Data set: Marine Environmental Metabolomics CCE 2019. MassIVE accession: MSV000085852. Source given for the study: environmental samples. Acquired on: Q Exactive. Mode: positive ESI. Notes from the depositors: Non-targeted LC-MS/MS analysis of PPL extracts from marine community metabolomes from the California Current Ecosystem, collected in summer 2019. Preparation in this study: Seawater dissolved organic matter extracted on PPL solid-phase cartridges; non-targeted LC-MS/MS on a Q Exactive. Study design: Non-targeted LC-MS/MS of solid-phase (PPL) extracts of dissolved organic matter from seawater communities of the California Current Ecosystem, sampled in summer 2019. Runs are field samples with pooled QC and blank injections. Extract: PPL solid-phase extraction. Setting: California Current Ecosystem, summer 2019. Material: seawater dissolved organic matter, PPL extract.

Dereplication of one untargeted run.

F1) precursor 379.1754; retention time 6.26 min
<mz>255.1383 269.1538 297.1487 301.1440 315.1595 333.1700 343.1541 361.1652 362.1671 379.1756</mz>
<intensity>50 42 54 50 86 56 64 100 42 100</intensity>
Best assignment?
Ion formula C20H27O7+; adduct and structure open. Confidence 1.00.
Annotated peaks: 255.1383 C17H19O2+ | 269.1538 C18H21O2+ | 297.1487 C19H21O3+ loss of CH6O4 | 301.1440 C18H21O4+ loss of C2H6O3 | 315.1595 C19H23O4+ loss of CH2O2 + H2O | 333.1700 C19H25O5+ loss of CH2O2 | 343.1541 C20H23O5+ loss of 2 H2O | 361.1652 C20H25O6+ loss of H2O | 379.1756 C20H27O7+ precursor

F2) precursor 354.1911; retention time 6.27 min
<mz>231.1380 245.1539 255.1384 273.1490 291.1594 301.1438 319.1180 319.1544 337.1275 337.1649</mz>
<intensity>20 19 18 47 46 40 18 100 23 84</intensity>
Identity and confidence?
Ion C18H28NO6+, likely [M+NH4]+ of C18H24O6; structure open. Confidence 0.98.
Annotated peaks: 231.1380 C15H19O2+ | 245.1539 C16H21O2+ | 255.1384 C17H19O2+ loss of CH9NO4 | 273.1490 C17H21O3+ loss of CH7NO3 | 291.1594 C17H23O4+ loss of CH5NO2 | 301.1438 C18H21O4+ loss of 2 H2O + NH3 | 319.1544 C18H23O5+ loss of H2O + NH3 | 337.1649 C18H25O6+ loss of NH3

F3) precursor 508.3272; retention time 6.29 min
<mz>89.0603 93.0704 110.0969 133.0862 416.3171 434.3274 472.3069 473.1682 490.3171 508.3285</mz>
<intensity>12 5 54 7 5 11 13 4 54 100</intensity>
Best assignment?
Ion formula C28H46NO7+; adduct and structure open. Confidence 1.00.
Annotated peaks: 93.0704 C7H9+ | 110.0969 C7H12N+ | 416.3171 C26H42NO3+ loss of C2H4O4 | 434.3274 C26H44NO4+ loss of C2H2O3 | 472.3069 C28H42NO5+ loss of 2 H2O | 490.3171 C28H44NO6+ loss of H2O | 508.3285 C28H46NO7+ precursor

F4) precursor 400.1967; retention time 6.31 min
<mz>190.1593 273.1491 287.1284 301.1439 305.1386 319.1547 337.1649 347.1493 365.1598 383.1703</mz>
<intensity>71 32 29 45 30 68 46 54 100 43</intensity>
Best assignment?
Ion formula C19H30NO8+; adduct and structure open. Confidence 1.00.
Annotated peaks: 190.1593 C13H20N+ | 273.1491 C17H21O3+ | 287.1284 C17H19O4+ | 301.1439 C18H21O4+ loss of CH9NO4 | 305.1386 C17H21O5+ loss of C2H9NO3 | 319.1547 C18H23O5+ loss of CH7NO3 | 337.1649 C18H25O6+ loss of CH5NO2 | 347.1493 C19H23O6+ loss of 2 H2O + NH3 | 365.1598 C19H25O7+ loss of H2O + NH3 | 383.1703 C19H27O8+ loss of NH3

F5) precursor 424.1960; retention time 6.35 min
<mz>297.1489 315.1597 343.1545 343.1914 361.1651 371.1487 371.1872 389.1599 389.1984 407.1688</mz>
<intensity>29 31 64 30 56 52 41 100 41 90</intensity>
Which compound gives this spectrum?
Ion C21H30NO8+, likely [M+NH4]+ of C21H26O8; structure open. Confidence 0.95.
Annotated peaks: 297.1489 C19H21O3+ | 315.1597 C19H23O4+ | 343.1545 C20H23O5+ loss of CH7NO3 | 361.1651 C20H25O6+ loss of CH5NO2 | 389.1599 C21H25O7+ loss of H2O + NH3

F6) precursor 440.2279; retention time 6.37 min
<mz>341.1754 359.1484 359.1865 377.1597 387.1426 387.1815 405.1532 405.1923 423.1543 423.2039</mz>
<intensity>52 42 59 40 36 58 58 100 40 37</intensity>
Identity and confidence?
Ion C22H34NO8+, likely [M+NH4]+ of C22H30O8; structure open. Confidence 0.93.
Annotated peaks: 341.1754 C21H25O4+ loss of CH9NO4 | 359.1865 C21H27O5+ loss of CH7NO3 | 377.1597 C20H25O7+ loss of C2H9NO | 387.1815 C22H27O6+ loss of 2 H2O + NH3 | 405.1923 C22H29O7+ loss of H2O + NH3 | 423.2039 C22H31O8+ loss of NH3

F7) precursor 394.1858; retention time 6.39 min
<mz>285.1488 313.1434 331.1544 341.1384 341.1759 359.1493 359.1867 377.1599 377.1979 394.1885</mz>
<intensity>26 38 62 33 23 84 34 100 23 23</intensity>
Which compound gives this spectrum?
Ion formula C20H28NO7+; adduct and structure open. Confidence 1.00.
Annotated peaks: 285.1488 C18H21O3+ | 313.1434 C19H21O4+ loss of CH7NO3 | 331.1544 C19H23O5+ loss of CH5NO2 | 341.1384 C20H21O5+ loss of 2 H2O + NH3 | 359.1493 C20H23O6+ loss of H2O + NH3 | 377.1599 C20H25O7+ loss of NH3 | 394.1885 C20H28NO7+ precursor

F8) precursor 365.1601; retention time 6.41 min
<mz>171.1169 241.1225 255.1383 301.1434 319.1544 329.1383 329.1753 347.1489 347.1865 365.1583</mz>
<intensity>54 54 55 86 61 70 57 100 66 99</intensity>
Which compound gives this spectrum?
Not annotated.

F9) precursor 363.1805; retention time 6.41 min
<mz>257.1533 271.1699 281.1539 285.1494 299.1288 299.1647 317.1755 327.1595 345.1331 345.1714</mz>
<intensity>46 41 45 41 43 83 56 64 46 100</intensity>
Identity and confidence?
Unassigned.

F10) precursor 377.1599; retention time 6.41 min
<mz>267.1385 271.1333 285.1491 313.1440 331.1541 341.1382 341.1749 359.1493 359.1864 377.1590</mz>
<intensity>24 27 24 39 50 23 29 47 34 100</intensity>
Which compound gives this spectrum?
Ion formula C20H25O7+; adduct and structure open. Confidence 1.00.
Annotated peaks: 267.1385 C18H19O2+ | 271.1333 C17H19O3+ | 285.1491 C18H21O3+ loss of C2H4O4 | 313.1440 C19H21O4+ loss of CH2O2 + H2O | 331.1541 C19H23O5+ loss of CH2O2 | 359.1493 C20H23O6+ loss of H2O | 377.1590 C20H25O7+ precursor

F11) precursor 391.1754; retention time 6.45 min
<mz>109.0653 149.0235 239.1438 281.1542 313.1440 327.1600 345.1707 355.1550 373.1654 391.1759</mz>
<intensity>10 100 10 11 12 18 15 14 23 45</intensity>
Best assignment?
Ion formula C21H27O7+; adduct and structure open. Confidence 1.00.
Annotated peaks: 109.0653 C7H9O+ | 149.0235 C8H5O3+ | 239.1438 C17H19O+ | 281.1542 C19H21O2+ | 313.1440 C19H21O4+ loss of C2H6O3 | 327.1600 C20H23O4+ loss of CH2O2 + H2O | 345.1707 C20H25O5+ loss of CH2O2 | 355.1550 C21H23O5+ loss of 2 H2O | 373.1654 C21H25O6+ loss of H2O | 391.1759 C21H27O7+ precursor

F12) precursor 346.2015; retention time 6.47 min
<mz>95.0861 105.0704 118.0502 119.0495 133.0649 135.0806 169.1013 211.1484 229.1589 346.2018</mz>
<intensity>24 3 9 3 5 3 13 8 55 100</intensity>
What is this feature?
Ion formula C20H28NO4+; adduct and structure open. Confidence 1.00.
Annotated peaks: 95.0861 C7H11+ | 105.0704 C8H9+ | 118.0502 C4H8NO3+ | 119.0495 C8H7O+ | 133.0649 C9H9O+ | 135.0806 C9H11O+ | 169.1013 C13H13+ | 211.1484 C16H19+ | 229.1589 C16H21O+ | 346.2018 C20H28NO4+ precursor

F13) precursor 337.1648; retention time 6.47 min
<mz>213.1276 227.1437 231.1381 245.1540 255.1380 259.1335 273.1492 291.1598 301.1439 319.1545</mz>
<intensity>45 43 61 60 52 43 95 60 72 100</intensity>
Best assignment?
Not annotated.

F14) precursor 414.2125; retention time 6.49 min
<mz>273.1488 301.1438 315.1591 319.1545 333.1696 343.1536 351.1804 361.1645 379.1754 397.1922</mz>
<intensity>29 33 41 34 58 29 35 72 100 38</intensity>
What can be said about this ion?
Ion C20H32NO8+, likely [M+NH4]+ of C20H28O8; structure open. Confidence 0.95.
Annotated peaks: 273.1488 C17H21O3+ | 301.1438 C18H21O4+ | 315.1591 C19H23O4+ loss of CH9NO4 | 319.1545 C18H23O5+ loss of C2H9NO3 | 333.1696 C19H25O5+ loss of CH7NO3 | 351.1804 C19H27O6+ loss of CH5NO2 | 361.1645 C20H25O6+ loss of 2 H2O + NH3 | 379.1754 C20H27O7+ loss of H2O + NH3

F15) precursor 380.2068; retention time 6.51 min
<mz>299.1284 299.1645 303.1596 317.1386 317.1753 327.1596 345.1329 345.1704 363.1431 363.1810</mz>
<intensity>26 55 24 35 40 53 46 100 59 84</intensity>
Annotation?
Ion C20H30NO6+, likely [M+NH4]+ of C20H26O6; structure open. Confidence 0.96.
Annotated peaks: 299.1284 C18H19O4+ loss of C2H11NO2 | 299.1645 C19H23O3+ loss of CH7NO3 | 303.1596 C18H23O4+ loss of C2H7NO2 | 317.1386 C18H21O5+ loss of C2H9NO | 317.1753 C19H25O4+ loss of CH5NO2 | 327.1596 C20H23O4+ loss of 2 H2O + NH3 | 345.1704 C20H25O5+ loss of H2O + NH3 | 363.1810 C20H27O6+ loss of NH3

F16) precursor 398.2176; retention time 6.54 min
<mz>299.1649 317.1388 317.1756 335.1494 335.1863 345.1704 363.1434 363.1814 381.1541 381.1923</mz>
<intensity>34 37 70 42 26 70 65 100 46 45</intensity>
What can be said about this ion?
Ion C20H32NO7+, likely [M+NH4]+ of C20H28O7; structure open. Confidence 0.99.
Annotated peaks: 299.1649 C19H23O3+ loss of CH9NO4 | 317.1388 C18H21O5+ loss of C2H11NO2 | 317.1756 C19H25O4+ loss of CH7NO3 | 335.1494 C18H23O6+ loss of C2H9NO | 335.1863 C19H27O5+ loss of CH5NO2 | 345.1704 C20H25O5+ loss of 2 H2O + NH3 | 363.1814 C20H27O6+ loss of H2O + NH3 | 381.1923 C20H29O7+ loss of NH3

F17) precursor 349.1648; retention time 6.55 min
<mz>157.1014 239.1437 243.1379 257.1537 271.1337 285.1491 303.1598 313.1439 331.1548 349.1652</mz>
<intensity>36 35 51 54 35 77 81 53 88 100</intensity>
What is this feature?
Ion formula C19H25O6+; adduct and structure open. Confidence 1.00.
Annotated peaks: 157.1014 C12H13+ | 239.1437 C17H19O+ | 243.1379 C16H19O2+ | 257.1537 C17H21O2+ loss of C2H4O4 | 271.1337 C17H19O3+ loss of C2H6O3 | 285.1491 C18H21O3+ loss of CH2O2 + H2O | 303.1598 C18H23O4+ loss of CH2O2 | 313.1439 C19H21O4+ loss of 2 H2O | 331.1548 C19H23O5+ loss of H2O | 349.1652 C19H25O6+ precursor

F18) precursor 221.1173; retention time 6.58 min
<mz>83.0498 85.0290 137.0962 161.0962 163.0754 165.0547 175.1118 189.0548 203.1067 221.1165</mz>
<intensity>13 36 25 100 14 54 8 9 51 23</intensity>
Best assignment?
Ion formula C13H17O3+; adduct and structure open. Confidence 1.00.
Annotated peaks: 83.0498 C5H7O+ | 85.0290 C4H5O2+ | 137.0962 C9H13O+ loss of C4H4O2 | 161.0962 C11H13O+ loss of C2H4O2 | 163.0754 C10H11O2+ loss of C3H6O | 165.0547 C9H9O3+ loss of C4H8 | 175.1118 C12H15O+ loss of CH2O2 | 203.1067 C13H15O2+ loss of H2O | 221.1165 C13H17O3+ precursor

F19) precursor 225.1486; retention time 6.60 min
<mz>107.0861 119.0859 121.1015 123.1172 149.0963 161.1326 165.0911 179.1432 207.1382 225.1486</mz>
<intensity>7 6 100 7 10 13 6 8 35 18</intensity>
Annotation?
Ion C13H21O3+, likely [M+H]+ of C13H20O3; structure open. Confidence 0.94.
Annotated peaks: 107.0861 C8H11+ | 119.0859 C9H11+ | 121.1015 C9H13+ | 123.1172 C9H15+ | 149.0963 C10H13O+ loss of C3H8O2 | 161.1326 C12H17+ loss of CH2O2 + H2O | 165.0911 C10H13O2+ loss of C3H8O | 179.1432 C12H19O+ loss of CH2O2 | 207.1382 C13H19O2+ loss of H2O | 225.1486 C13H21O3+ precursor

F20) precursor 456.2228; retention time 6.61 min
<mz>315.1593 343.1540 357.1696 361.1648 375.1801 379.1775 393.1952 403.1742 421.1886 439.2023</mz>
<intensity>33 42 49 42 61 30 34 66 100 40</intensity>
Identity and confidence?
Ion C22H34NO9+, likely [M+NH4]+ of C22H30O9; structure open. Confidence 0.93.
Annotated peaks: 315.1593 C19H23O4+ | 343.1540 C20H23O5+ | 357.1696 C21H25O5+ loss of CH9NO4 | 361.1648 C20H25O6+ loss of C2H9NO3 | 375.1801 C21H27O6+ loss of CH7NO3 | 379.1775 C20H27O7+ loss of C2H7NO2 | 421.1886 C22H29O8+ loss of H2O + NH3
